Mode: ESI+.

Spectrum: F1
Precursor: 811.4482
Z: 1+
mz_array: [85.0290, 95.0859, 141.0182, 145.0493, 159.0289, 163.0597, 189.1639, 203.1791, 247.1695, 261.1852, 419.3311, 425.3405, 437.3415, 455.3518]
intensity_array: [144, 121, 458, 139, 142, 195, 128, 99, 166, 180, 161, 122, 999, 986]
assignment: ["C4H5O2+", "C7H11+", "C6H5O4+", "C6H9O4+", "C6H7O5+", "C6H11O5+", "C14H21+", "C15H23+", "C16H23O2+", "C17H25O2+", "C30H43O+", "C29H45O2+", "C30H45O2+", "C30H47O3+"]
Interpretation: Likely formula C42H66O15 ([M+H]+, ion C42H67O15+). It comes off at 5.9 min.
Ranked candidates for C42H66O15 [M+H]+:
Azukisaponin III, CC1(C(=O)O)CCC2(C)CCC3(C)C(=CCC4C5(C)CCC(OC6OC(C(=O)O)C(O)C(O)C6OC6OC(CO)C(O)C(O)C6O)C(C)(CO)C5CCC43C)C2C1 (12%)
something else (88%)

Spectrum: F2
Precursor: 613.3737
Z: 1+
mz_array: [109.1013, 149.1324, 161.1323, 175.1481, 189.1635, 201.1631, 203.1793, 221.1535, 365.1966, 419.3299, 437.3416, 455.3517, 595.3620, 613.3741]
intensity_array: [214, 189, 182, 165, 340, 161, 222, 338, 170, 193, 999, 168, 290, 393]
assignment: ["C8H13+", "C11H17+", "C12H17+", "C13H19+", "C14H21+", "C15H21+", "C15H23+", "C14H21O2+", "C20H29O6+", "C30H43O+", "C30H45O2+", "C30H47O3+", "C36H51O7+ (loss of H2O)", "C36H53O8+ (precursor)"]
Interpretation: Composition C36H53O8+; not identified further. It comes off at 5.9 min.

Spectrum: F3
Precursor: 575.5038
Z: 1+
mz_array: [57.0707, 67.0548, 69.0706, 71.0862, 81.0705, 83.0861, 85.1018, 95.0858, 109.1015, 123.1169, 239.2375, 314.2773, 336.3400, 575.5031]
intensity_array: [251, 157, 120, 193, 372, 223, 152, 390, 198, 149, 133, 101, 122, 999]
assignment: ["C4H9+", "C5H7+", "C5H9+", "C5H11+", "C6H9+", "C6H11+", "C6H13+", "C7H11+", "C8H13+", "C9H15+", "C16H31O+", null, null, "C37H67O4+ (precursor)"]
Interpretation: Likely formula C37H68O5 ([M+H-H2O]+, ion C37H67O4+). Likely class: Glycerolipids. It comes off at 5.9 min.

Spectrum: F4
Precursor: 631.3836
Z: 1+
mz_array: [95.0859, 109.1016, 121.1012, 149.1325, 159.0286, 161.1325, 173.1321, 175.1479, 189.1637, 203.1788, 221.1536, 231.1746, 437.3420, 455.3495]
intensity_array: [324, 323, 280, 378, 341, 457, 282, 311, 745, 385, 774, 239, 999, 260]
assignment: ["C7H11+", "C8H13+", "C9H13+", "C11H17+", "C6H7O5+", "C12H17+", "C13H17+", "C13H19+", "C14H21+", "C15H23+", "C14H21O2+", "C16H23O+", "C30H45O2+", null]
Interpretation: Composition C36H55O9+; not identified further. It comes off at 6.1 min.

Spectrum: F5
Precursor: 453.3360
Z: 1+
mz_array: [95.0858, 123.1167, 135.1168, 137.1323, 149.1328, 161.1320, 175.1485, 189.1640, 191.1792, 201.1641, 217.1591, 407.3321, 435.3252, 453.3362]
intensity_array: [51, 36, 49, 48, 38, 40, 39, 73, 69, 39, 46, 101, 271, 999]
assignment: ["C7H11+", "C9H15+", "C10H15+", "C10H17+", "C11H17+", "C12H17+", "C13H19+", "C14H21+", "C14H23+", "C15H21+", "C15H21O+", "C29H43O+ (loss of CH2O2)", "C30H43O2+ (loss of H2O)", "C30H45O3+ (precursor)"]
Interpretation: Composition C30H45O3+; not identified further. It comes off at 6.0 min.

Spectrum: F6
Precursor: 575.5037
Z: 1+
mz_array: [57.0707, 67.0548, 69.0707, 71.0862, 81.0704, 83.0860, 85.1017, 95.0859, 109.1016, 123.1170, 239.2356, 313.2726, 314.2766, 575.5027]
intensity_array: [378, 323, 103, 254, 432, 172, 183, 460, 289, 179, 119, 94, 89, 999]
assignment: ["C4H9+", "C5H7+", "C5H9+", "C5H11+", "C6H9+", "C6H11+", "C6H13+", "C7H11+", "C8H13+", "C9H15+", null, "C19H37O3+", null, "C37H67O4+ (precursor)"]
Interpretation: Likely formula C37H68O5 ([M+H-H2O]+, ion C37H67O4+). Likely class: Glycerolipids. It comes off at 5.9 min.

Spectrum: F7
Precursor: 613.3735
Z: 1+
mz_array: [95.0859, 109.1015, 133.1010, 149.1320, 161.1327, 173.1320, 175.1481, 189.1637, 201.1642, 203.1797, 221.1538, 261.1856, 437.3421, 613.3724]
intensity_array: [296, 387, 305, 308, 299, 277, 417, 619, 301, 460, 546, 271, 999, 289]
assignment: ["C7H11+", "C8H13+", "C10H13+", "C11H17+", "C12H17+", "C13H17+", "C13H19+", "C14H21+", "C15H21+", "C15H23+", null, "C17H25O2+", "C30H45O2+", "C36H53O8+ (precursor)"]
Interpretation: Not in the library, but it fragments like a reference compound (CC(=O)OCC1(C)C(OC(C)=O)CCC2(C)CC3CCC4C(=CC(=O)C5C(C)(C)C(OC(C)=O)CCC45C)CC3(C)CC21) offset by +13.9793 = +O -H2. 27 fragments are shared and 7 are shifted. Formula C36H52O8, [M+H]+. Most simply CH2 oxidized to a carbonyl, position undetermined. The link is tentative. It comes off at 6.1 min.

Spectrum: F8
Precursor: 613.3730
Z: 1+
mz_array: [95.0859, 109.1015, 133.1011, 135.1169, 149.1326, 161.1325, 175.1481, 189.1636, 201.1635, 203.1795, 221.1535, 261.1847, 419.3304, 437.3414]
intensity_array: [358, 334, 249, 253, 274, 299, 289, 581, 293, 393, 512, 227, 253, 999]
assignment: ["C7H11+", "C8H13+", "C10H13+", "C10H15+", "C11H17+", "C12H17+", "C13H19+", "C14H21+", "C15H21+", "C15H23+", null, "C17H25O2+", "C30H43O+", "C30H45O2+"]
Interpretation: Level 3: related to the [M+H]+ ion of a known compound, CC(=O)OCC1(C)C(OC(C)=O)CCC2(C)CC3CCC4C(=CC(=O)C5C(C)(C)C(OC(C)=O)CCC45C)CC3(C)CC21, with +O -H2 (+13.9793 Da). 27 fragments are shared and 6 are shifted. Likely C36H52O8, observed as [M+H]+. The link is tentative. It comes off at 6.1 min.

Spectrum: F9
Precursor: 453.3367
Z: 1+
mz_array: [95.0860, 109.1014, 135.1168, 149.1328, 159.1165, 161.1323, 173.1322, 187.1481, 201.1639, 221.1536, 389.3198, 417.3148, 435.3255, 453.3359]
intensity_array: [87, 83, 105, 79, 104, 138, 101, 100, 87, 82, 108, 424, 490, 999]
assignment: ["C7H11+", "C8H13+", "C10H15+", "C11H17+", "C12H15+", "C12H17+", "C13H17+", "C14H19+", "C15H21+", "C14H21O2+", "C29H41+ (loss of CH2O2 + H2O)", "C30H41O+ (loss of 2 H2O)", "C30H43O2+ (loss of H2O)", "C30H45O3+ (precursor)"]
Interpretation: Composition C30H45O3+; not identified further. Likely class: Prenol lipids. It comes off at 5.8 min.

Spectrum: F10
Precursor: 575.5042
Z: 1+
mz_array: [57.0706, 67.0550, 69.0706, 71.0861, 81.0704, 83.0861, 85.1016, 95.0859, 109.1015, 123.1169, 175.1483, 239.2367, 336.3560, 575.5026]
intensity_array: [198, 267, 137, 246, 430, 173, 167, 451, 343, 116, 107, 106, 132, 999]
assignment: ["C4H9+", "C5H7+", "C5H9+", "C5H11+", "C6H9+", "C6H11+", "C6H13+", "C7H11+", "C8H13+", "C9H15+", "C13H19+", "C16H31O+", null, "C37H67O4+ (precursor)"]
Interpretation: Ion formula probably C37H67O4+. It comes off at 5.9 min.

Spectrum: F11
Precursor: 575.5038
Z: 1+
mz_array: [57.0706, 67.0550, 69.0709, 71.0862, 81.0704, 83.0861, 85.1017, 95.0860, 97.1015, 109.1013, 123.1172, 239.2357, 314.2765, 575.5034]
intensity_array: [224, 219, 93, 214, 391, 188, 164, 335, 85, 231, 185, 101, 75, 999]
assignment: ["C4H9+", "C5H7+", "C5H9+", "C5H11+", "C6H9+", "C6H11+", "C6H13+", "C7H11+", "C7H13+", "C8H13+", "C9H15+", null, null, "C37H67O4+ (precursor)"]
Interpretation: Likely formula C37H68O5 ([M+H-H2O]+, ion C37H67O4+). Likely class: Glycerolipids. It comes off at 5.9 min.

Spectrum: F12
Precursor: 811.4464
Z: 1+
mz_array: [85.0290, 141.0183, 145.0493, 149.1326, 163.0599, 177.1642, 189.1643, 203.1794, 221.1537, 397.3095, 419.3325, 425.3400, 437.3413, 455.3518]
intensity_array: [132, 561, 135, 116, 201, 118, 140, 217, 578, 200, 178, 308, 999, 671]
assignment: ["C4H5O2+", "C6H5O4+", "C6H9O4+", "C11H17+", "C6H11O5+", "C13H21+", "C14H21+", "C15H23+", "C14H21O2+", "C27H41O2+", null, "C29H45O2+", "C30H45O2+", "C30H47O3+"]
Interpretation: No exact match. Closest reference: (3beta,5xi,9xi)-3-{[2-O-(beta-D-Glucopyranosyl)-beta-D-glucopyranosyl]oxy}-23-hydroxyolean-12-en-28-oic acid, CC1(C)CCC2(C(=O)O)CCC3(C)C(=CCC4C5(C)CCC(OC6OC(CO)C(O)C(O)C6OC6OC(CO)C(O)C(O)C6O)C(C)(CO)C5CCC43C)C2C1 ([M+H]+ 797.4682), shifted by +13.9793 (+O -H2). (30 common, 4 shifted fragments) Formula C42H66O15, [M+H]+. The scaffold is a hypothesis. It comes off at 6.1 min.

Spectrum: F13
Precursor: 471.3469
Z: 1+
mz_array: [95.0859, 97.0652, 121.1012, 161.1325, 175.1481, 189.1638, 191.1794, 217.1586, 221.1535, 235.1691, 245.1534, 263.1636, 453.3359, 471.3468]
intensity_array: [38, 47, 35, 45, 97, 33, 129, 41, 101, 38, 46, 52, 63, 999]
assignment: ["C7H11+", "C6H9O+", "C9H13+", "C12H17+", "C13H19+", "C14H21+", "C14H23+", "C15H21O+", "C14H21O2+", "C15H23O2+", "C16H21O2+", "C16H23O3+", "C30H45O3+ (loss of H2O)", "C30H47O4+ (precursor)"]
Interpretation: Likely formula C30H46O4 ([M+H]+, ion C30H47O4+). It comes off at 5.9 min.
Ranked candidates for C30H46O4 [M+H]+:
enoxolone, CC1(C(=O)O)CCC2(C)CCC3(C)C(=CC(=O)C4C5(C)CCC(O)C(C)(C)C5CCC43C)C2C1 (17%)
something else (83%)

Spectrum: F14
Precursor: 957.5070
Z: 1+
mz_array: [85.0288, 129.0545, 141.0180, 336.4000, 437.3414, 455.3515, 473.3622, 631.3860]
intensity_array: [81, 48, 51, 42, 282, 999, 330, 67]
assignment: ["C4H5O2+", "C6H9O3+", "C6H5O4+", null, "C30H45O2+", "C30H47O3+", "C30H49O4+", "C36H55O9+"]
Interpretation: Likely formula C48H76O19 ([M+H]+, ion C48H77O19+). It comes off at 5.9 min.
Ranked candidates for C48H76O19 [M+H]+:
CC1OC(OC2C(OC3C(OC4CCC5(C)C(CCC6(C)C5CC=C5C7CC(C)(C)CC(O)C7(C)CC(=O)C56C)C4(C)CO)OC(C(=O)O)C(O)C3O)OC(CO)C(O)C2O)C(O)C(O)C1O (7%)
CC1OC(OC2C(OC3C(OC4CCC5(C)C(CCC6(C)C5C(=O)C=C5C7CC(C)(C)CC(O)C7(C)CCC56C)C4(C)CO)OC(C(=O)O)C(O)C3O)OC(CO)C(O)C2O)C(O)C(O)C1O (4%)
something else (89%)

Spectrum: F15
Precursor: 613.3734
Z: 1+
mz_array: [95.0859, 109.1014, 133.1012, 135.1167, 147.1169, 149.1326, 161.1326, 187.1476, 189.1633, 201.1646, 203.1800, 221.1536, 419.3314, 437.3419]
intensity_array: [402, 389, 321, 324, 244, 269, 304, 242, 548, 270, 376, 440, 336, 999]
assignment: ["C7H11+", "C8H13+", "C10H13+", "C10H15+", "C11H15+", "C11H17+", "C12H17+", "C14H19+", "C14H21+", "C15H21+", "C15H23+", null, "C30H43O+", "C30H45O2+"]
Interpretation: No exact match. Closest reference: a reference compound, CC(=O)OCC1(C)C(OC(C)=O)CCC2(C)CC3CCC4C(=CC(=O)C5C(C)(C)C(OC(C)=O)CCC45C)CC3(C)CC21 ([M+H]+ 599.3942), shifted by +13.9793 (+O -H2). (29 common, 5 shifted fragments) Likely C36H52O8, observed as [M+H]+. Probably CH2 oxidized to a carbonyl; the site is not known. Treat the relationship as a lead only. It comes off at 6.0 min.

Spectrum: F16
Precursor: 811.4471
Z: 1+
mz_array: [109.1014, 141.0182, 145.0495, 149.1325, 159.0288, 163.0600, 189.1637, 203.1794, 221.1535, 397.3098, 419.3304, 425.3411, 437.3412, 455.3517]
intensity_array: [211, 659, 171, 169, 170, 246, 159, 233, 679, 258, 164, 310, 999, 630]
assignment: ["C8H13+", "C6H5O4+", "C6H9O4+", "C11H17+", "C6H7O5+", "C6H11O5+", "C14H21+", "C15H23+", "C14H21O2+", "C27H41O2+", null, "C29H45O2+", "C30H45O2+", "C30H47O3+"]
Interpretation: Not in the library, but it fragments like (3beta,5xi,9xi)-3-{[2-O-(beta-D-Glucopyranosyl)-beta-D-glucopyranosyl]oxy}-23-hydroxyolean-12-en-28-oic acid (CC1(C)CCC2(C(=O)O)CCC3(C)C(=CCC4C5(C)CCC(OC6OC(CO)C(O)C(O)C6OC6OC(CO)C(O)C(O)C6O)C(C)(CO)C5CCC43C)C2C1) offset by +13.9793 = +O -H2. 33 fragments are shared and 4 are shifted. Ion C42H67O15+, neutral C42H66O15. Most simply CH2 oxidized to a carbonyl, position undetermined. The link is tentative. It comes off at 6.1 min.

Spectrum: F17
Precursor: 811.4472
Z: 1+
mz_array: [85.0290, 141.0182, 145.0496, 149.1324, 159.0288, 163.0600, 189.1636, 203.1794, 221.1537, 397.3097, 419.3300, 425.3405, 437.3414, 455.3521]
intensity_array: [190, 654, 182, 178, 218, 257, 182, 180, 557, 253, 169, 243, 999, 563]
assignment: ["C4H5O2+", "C6H5O4+", "C6H9O4+", "C11H17+", "C6H7O5+", "C6H11O5+", "C14H21+", "C15H23+", "C14H21O2+", "C27H41O2+", null, "C29H45O2+", "C30H45O2+", "C30H47O3+"]
Interpretation: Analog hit: (3beta,5xi,9xi)-3-{[2-O-(beta-D-Glucopyranosyl)-beta-D-glucopyranosyl]oxy}-23-hydroxyolean-12-en-28-oic acid | CC1(C)CCC2(C(=O)O)CCC3(C)C(=CCC4C5(C)CCC(OC6OC(CO)C(O)C(O)C6OC6OC(CO)C(O)C(O)C6O)C(C)(CO)C5CCC43C)C2C1 | [M+H]+ | delta +13.9793 | +O -H2. (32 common, 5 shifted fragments) Formula C42H66O15, [M+H]+. Probably CH2 oxidized to a carbonyl; the site is not known. Treat the relationship as a lead only. It comes off at 6.1 min.

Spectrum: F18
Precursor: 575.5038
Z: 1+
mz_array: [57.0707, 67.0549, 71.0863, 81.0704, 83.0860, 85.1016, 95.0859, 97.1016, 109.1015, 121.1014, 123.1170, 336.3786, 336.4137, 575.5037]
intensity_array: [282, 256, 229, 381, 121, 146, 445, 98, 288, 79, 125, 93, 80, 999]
assignment: ["C4H9+", "C5H7+", "C5H11+", "C6H9+", "C6H11+", "C6H13+", "C7H11+", "C7H13+", "C8H13+", "C9H13+", "C9H15+", null, null, "C37H67O4+ (precursor)"]
Interpretation: Likely formula C37H68O5 ([M+H-H2O]+, ion C37H67O4+). Likely class: Glycerolipids. It comes off at 5.9 min.

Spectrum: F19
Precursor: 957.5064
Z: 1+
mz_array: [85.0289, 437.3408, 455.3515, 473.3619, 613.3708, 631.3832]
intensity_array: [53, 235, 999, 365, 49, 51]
assignment: ["C4H5O2+", "C30H45O2+", "C30H47O3+", "C30H49O4+", "C36H53O8+", "C36H55O9+"]
Interpretation: Likely formula C48H76O19 ([M+H]+, ion C48H77O19+). It comes off at 5.9 min.
Ranked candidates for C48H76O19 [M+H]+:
CC1OC(OC2C(OC3C(OC4CCC5(C)C(CCC6(C)C5CC=C5C7CC(C)(C)CC(O)C7(C)CC(=O)C56C)C4(C)CO)OC(C(=O)O)C(O)C3O)OC(CO)C(O)C2O)C(O)C(O)C1O (7%)
CC1OC(OC2C(OC3C(OC4CCC5(C)C(CCC6(C)C5C(=O)C=C5C7CC(C)(C)CC(O)C7(C)CCC56C)C4(C)CO)OC(C(=O)O)C(O)C3O)OC(CO)C(O)C2O)C(O)C(O)C1O (4%)
something else (89%)

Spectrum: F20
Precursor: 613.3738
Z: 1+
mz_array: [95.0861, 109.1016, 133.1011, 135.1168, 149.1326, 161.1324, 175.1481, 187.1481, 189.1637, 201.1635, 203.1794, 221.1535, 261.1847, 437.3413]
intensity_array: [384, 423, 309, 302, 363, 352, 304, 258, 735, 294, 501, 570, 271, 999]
assignment: ["C7H11+", "C8H13+", "C10H13+", "C10H15+", "C11H17+", "C12H17+", "C13H19+", "C14H19+", "C14H21+", "C15H21+", "C15H23+", null, "C17H25O2+", "C30H45O2+"]
Interpretation: Level 3: related to the [M+H]+ ion of a known compound, CC(=O)OCC1(C)C(OC(C)=O)CCC2(C)CC3CCC4=C(CC(=O)C5C4(C)CCC(OC(C)=O)C5(C)C)CC3(C)CC21, with +O -H2 (+13.9793 Da). 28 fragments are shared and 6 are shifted. That gives C36H52O8 ([M+H]+). Most simply CH2 oxidized to a carbonyl, position undetermined. The link is tentative. It comes off at 6.0 min.

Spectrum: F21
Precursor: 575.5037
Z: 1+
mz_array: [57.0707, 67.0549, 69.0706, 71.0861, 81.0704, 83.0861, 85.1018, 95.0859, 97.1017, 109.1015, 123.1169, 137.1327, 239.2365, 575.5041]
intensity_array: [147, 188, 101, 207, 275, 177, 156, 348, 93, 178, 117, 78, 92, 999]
assignment: ["C4H9+", "C5H7+", "C5H9+", "C5H11+", "C6H9+", "C6H11+", "C6H13+", "C7H11+", "C7H13+", "C8H13+", "C9H15+", "C10H17+", "C16H31O+", "C37H67O4+ (precursor)"]
Interpretation: Likely formula C37H68O5 ([M+H-H2O]+, ion C37H67O4+). Likely class: Glycerolipids. It comes off at 6.0 min.

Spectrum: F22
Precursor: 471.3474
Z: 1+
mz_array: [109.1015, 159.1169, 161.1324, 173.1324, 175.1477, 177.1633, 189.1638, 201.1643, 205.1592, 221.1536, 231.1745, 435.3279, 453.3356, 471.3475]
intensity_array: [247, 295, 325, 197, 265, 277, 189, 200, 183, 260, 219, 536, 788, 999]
assignment: ["C8H13+", "C12H15+", "C12H17+", "C13H17+", "C13H19+", "C13H21+", "C14H21+", "C15H21+", "C14H21O+", "C14H21O2+", "C16H23O+", "C30H43O2+ (loss of 2 H2O)", "C30H45O3+ (loss of H2O)", "C30H47O4+ (precursor)"]
Interpretation: Composition C30H47O4+; not identified further. It comes off at 5.8 min.

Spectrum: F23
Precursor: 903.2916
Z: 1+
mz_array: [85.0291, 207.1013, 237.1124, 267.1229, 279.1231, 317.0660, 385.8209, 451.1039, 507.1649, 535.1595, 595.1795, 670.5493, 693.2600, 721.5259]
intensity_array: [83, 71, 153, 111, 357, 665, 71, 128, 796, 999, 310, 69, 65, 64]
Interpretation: No confident match or formula. It comes off at 6.1 min.

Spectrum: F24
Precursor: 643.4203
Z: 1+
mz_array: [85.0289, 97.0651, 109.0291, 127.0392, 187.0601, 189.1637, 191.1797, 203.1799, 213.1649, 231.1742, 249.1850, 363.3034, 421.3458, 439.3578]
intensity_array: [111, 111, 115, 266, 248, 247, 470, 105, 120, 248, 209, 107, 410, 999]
assignment: ["C4H5O2+", "C6H9O+", "C6H5O2+", "C6H7O3+", "C8H11O5+", "C14H21+", "C14H23+", "C15H23+", "C16H21+", "C16H23O+", "C16H25O2+", "C27H39+", "C30H45O+", "C30H47O2+"]
Interpretation: Composition C38H59O8+; not identified further. Likely class: Prenol lipids. It comes off at 6.1 min.

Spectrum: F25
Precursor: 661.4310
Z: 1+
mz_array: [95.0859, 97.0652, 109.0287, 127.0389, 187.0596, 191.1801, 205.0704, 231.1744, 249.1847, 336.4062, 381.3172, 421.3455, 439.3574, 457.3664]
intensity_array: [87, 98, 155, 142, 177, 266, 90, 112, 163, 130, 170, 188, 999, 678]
assignment: ["C7H11+", "C6H9O+", "C6H5O2+", "C6H7O3+", "C8H11O5+", "C14H23+", "C8H13O6+", "C16H23O+", "C16H25O2+", null, "C27H41O+", "C30H45O+", "C30H47O2+", "C30H49O3+"]
Interpretation: Likely formula C38H60O9 ([M+H]+, ion C38H61O9+). It comes off at 6.1 min.

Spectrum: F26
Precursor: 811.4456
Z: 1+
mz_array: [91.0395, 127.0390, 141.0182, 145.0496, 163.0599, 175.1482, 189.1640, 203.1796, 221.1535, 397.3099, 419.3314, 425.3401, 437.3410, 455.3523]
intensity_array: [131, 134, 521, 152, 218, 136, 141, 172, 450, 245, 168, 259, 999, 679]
assignment: [null, "C6H7O3+", "C6H5O4+", "C6H9O4+", "C6H11O5+", "C13H19+", "C14H21+", "C15H23+", "C14H21O2+", "C27H41O2+", null, "C29H45O2+", "C30H45O2+", "C30H47O3+"]
Interpretation: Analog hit: (3beta,5xi,9xi)-3-{[2-O-(beta-D-Glucopyranosyl)-beta-D-glucopyranosyl]oxy}-23-hydroxyolean-12-en-28-oic acid | CC1(C)CCC2(C(=O)O)CCC3(C)C(=CCC4C5(C)CCC(OC6OC(CO)C(O)C(O)C6OC6OC(CO)C(O)C(O)C6O)C(C)(CO)C5CCC43C)C2C1 | [M+H]+ | delta +13.9793 | +O -H2. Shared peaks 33, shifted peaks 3. Formula C42H66O15, [M+H]+. The formula is firmer than the structure. It comes off at 6.0 min.

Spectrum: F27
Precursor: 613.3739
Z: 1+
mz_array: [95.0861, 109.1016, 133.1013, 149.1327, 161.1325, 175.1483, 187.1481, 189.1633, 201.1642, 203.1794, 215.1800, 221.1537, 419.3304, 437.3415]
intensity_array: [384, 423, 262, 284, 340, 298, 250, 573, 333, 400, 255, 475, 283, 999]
assignment: ["C7H11+", "C8H13+", "C10H13+", "C11H17+", "C12H17+", "C13H19+", "C14H19+", "C14H21+", "C15H21+", "C15H23+", "C16H23+", null, "C30H43O+", "C30H45O2+"]
Interpretation: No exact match. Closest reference: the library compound, CC(=O)OCC1(C)C(OC(C)=O)CCC2(C)CC3CCC4C(=CC(=O)C5C(C)(C)C(OC(C)=O)CCC45C)CC3(C)CC21 ([M+H]+ 599.3942), shifted by +13.9793 (+O -H2). (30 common, 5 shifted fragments) Formula C36H52O8, [M+H]+. Reads as CH2 oxidized to a carbonyl. The scaffold is a hypothesis. It comes off at 6.1 min.

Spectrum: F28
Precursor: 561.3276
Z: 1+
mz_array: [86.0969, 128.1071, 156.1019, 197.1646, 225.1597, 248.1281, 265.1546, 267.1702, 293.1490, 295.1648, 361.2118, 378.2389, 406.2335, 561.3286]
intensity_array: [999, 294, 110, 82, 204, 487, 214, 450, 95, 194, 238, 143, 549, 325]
assignment: ["C5H12N+", "C7H14NO+", "C8H14NO2+", "C11H21N2O+", "C12H21N2O2+", "C14H18NO3+", "C14H21N2O3+", "C14H23N2O3+", "C15H21N2O4+", "C15H23N2O4+", "C20H29N2O4+", "C20H32N3O4+", "C21H32N3O5+", "C29H45N4O7+ (precursor)"]
Interpretation: Likely formula C29H44N4O7 ([M+H]+, ion C29H45N4O7+). Likely class: Carboxylic acids and derivatives. It comes off at 6.1 min.

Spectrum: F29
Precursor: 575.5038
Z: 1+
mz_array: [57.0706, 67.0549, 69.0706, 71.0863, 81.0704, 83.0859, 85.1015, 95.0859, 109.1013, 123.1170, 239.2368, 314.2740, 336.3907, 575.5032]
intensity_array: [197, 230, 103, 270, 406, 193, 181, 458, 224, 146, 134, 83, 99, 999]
assignment: ["C4H9+", "C5H7+", "C5H9+", "C5H11+", "C6H9+", "C6H11+", "C6H13+", "C7H11+", "C8H13+", "C9H15+", "C16H31O+", null, null, "C37H67O4+ (precursor)"]
Interpretation: Likely formula C37H68O5 ([M+H-H2O]+, ion C37H67O4+). Likely class: Glycerolipids. It comes off at 6.0 min.

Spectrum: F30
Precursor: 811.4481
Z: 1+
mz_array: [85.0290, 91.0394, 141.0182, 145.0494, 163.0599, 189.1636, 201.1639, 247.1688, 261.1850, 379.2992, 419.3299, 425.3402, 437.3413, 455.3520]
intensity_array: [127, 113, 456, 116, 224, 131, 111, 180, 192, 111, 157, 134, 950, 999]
assignment: ["C4H5O2+", "C3H7O3+", "C6H5O4+", "C6H9O4+", "C6H11O5+", "C14H21+", "C15H21+", "C16H23O2+", "C17H25O2+", "C27H39O+", "C30H43O+", "C29H45O2+", "C30H45O2+", "C30H47O3+"]
Interpretation: Likely formula C42H66O15 ([M+H]+, ion C42H67O15+). It comes off at 5.9 min.
Ranked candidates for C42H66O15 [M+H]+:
Azukisaponin III, CC1(C(=O)O)CCC2(C)CCC3(C)C(=CCC4C5(C)CCC(OC6OC(C(=O)O)C(O)C(O)C6OC6OC(CO)C(O)C(O)C6O)C(C)(CO)C5CCC43C)C2C1 (12%)
something else (88%)

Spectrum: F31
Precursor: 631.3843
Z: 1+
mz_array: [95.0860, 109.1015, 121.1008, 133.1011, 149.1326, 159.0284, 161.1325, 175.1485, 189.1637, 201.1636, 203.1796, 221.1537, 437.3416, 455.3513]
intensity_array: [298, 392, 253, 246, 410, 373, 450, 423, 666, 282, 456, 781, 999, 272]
assignment: ["C7H11+", "C8H13+", "C9H13+", "C10H13+", "C11H17+", null, "C12H17+", "C13H19+", "C14H21+", "C15H21+", "C15H23+", "C14H21O2+", "C30H45O2+", "C30H47O3+"]
Interpretation: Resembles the [M+H]+ spectrum of a known compound (CC(=O)OCC1(C)C(OC(C)=O)CCC2(C)CC3CCC4C(=CC(=O)C5C(C)(C)C(OC(C)=O)CCC45C)CC3(C)CC21, m/z 599.3942); the precursor differs by +O2. 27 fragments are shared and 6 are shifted. So [M+H]+ of C36H54O9. The scaffold is a hypothesis. It comes off at 6.0 min.

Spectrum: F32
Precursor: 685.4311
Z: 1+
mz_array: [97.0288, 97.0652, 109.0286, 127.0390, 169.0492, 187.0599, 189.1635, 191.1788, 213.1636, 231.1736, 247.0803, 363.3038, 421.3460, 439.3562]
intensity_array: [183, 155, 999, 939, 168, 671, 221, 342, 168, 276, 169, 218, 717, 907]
assignment: ["C5H5O2+", "C6H9O+", "C6H5O2+", "C6H7O3+", "C8H9O4+", "C8H11O5+", "C14H21+", "C14H23+", "C16H21+", "C16H23O+", "C10H15O7+", "C27H39+", "C30H45O+", "C30H47O2+"]
Interpretation: Composition C40H61O9+; not identified further. It comes off at 5.9 min.

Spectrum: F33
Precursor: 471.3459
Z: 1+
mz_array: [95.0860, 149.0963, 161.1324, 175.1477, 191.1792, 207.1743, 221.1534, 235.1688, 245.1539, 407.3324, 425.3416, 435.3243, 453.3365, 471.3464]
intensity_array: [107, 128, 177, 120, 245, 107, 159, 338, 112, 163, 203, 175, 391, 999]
assignment: ["C7H11+", "C10H13O+", "C12H17+", "C13H19+", "C14H23+", "C14H23O+", "C14H21O2+", "C15H23O2+", "C16H21O2+", "C29H43O+ (loss of CH2O2 + H2O)", "C29H45O2+ (loss of CH2O2)", "C30H43O2+ (loss of 2 H2O)", "C30H45O3+ (loss of H2O)", "C30H47O4+ (precursor)"]
Interpretation: Composition C30H47O4+; not identified further. Likely class: Prenol lipids. It comes off at 6.0 min.

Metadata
Source: Psorothamnus spinosus
Mass spectrometer: Orbitrap Fusion
Setting: botanical garden, adult live plants
Data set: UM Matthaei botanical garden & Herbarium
